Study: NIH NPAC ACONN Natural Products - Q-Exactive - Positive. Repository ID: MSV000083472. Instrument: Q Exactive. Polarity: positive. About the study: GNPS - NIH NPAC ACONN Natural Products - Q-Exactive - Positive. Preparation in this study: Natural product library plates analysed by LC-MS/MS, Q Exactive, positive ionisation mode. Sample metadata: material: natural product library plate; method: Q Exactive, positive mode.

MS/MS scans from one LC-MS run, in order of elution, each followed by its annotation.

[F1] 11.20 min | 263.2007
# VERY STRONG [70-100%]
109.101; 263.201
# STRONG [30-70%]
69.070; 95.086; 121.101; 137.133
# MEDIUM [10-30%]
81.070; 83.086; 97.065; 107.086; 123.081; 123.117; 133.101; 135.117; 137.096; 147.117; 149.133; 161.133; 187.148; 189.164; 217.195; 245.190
The ion is C17H27O2+. Another ion of the same compound would help confirm this.
Fragment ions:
  263.201 precursor
  245.190 C17H25O+
  217.195 C16H25+
  189.164 C14H21+
  187.148 C14H19+
  161.133 C12H17+
  149.133 C11H17+
  147.117 C11H15+
  137.133 C10H17+
  137.096 C9H13O+
  135.117 C10H15+
  133.101 C10H13+
  123.117 C9H15+
  123.081 C8H11O+
  121.101 C9H13+
  109.101 C8H13+
  107.086 C8H11+
  97.065 C6H9O+
  95.086 C7H11+
  83.086 C6H11+
  81.070 C6H9+
  69.070 C5H9+

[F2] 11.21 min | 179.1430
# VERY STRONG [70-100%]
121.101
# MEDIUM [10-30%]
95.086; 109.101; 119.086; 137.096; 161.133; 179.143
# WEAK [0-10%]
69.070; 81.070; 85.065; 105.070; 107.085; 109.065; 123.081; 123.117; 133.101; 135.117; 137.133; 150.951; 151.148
The ion is C12H19O+.
Fragment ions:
  179.143 precursor
  161.133 C12H17+
  151.148 C11H19+
  137.096 C9H13O+
  133.101 C10H13+
  123.081 C8H11O+
  121.101 C9H13+
  119.086 C9H11+
  109.101 C8H13+
  109.065 C7H9O+
  105.070 C8H9+
  95.086 C7H11+
  85.065 C5H9O+
  69.070 C5H9+

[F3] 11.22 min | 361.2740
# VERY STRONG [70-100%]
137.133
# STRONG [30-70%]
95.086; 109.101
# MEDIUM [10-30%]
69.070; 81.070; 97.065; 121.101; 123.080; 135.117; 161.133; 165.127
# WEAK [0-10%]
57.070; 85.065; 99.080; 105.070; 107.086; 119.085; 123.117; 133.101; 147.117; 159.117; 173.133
The ion is C23H37O3+.
Fragment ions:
  173.133 C13H17+
  165.127 C11H17O+
  161.133 C12H17+
  159.117 C12H15+
  147.117 C11H15+
  137.133 C10H17+
  135.117 C10H15+
  133.101 C10H13+
  123.117 C9H15+
  123.080 C8H11O+
  121.101 C9H13+
  119.085 C9H11+
  109.101 C8H13+
  107.086 C8H11+
  105.070 C8H9+
  99.080 C6H11O+
  97.065 C6H9O+
  95.086 C7H11+
  85.065 C5H9O+
  81.070 C6H9+
  69.070 C5H9+
  57.070 C4H9+

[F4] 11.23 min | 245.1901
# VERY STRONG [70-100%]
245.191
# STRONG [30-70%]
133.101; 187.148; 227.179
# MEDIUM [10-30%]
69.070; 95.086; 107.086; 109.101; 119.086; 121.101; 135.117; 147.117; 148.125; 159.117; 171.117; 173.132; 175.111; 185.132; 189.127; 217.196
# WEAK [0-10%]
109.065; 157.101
The ion is C17H25O+. Class: Prenol lipids. May be an in-source fragment of F1.
Fragment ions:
  245.191 precursor
  227.179 C17H23+
  189.127 C13H17O+
  187.148 C14H19+
  185.132 C14H17+
  175.111 C12H15O+
  173.132 C13H17+
  171.117 C13H15+
  159.117 C12H15+
  157.101 C12H13+
  148.125 C11H16+•
  147.117 C11H15+
  135.117 C10H15+
  133.101 C10H13+
  121.101 C9H13+
  119.086 C9H11+
  109.101 C8H13+
  109.065 C7H9O+
  107.086 C8H11+
  95.086 C7H11+
  69.070 C5H9+

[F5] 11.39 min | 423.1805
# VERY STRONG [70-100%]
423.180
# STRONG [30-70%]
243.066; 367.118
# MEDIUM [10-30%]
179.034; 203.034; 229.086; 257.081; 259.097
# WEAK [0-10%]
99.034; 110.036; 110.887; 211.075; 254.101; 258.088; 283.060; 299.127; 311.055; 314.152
The ion is C25H27O6+. Class: Benzopyrans.
Fragment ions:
  423.180 precursor
  367.118 C21H19O6+
  314.152 C19H22O4+•
  311.055 C17H11O6+
  299.127 C18H19O4+
  283.060 C16H11O5+
  259.097 C15H15O4+
  258.088 C15H14O4+•
  257.081 C15H13O4+
  243.066 C14H11O4+
  229.086 C14H13O3+
  211.075 C14H11O2+
  203.034 C11H7O4+
  179.034 C9H7O4+
  110.036 C6H6O2+•
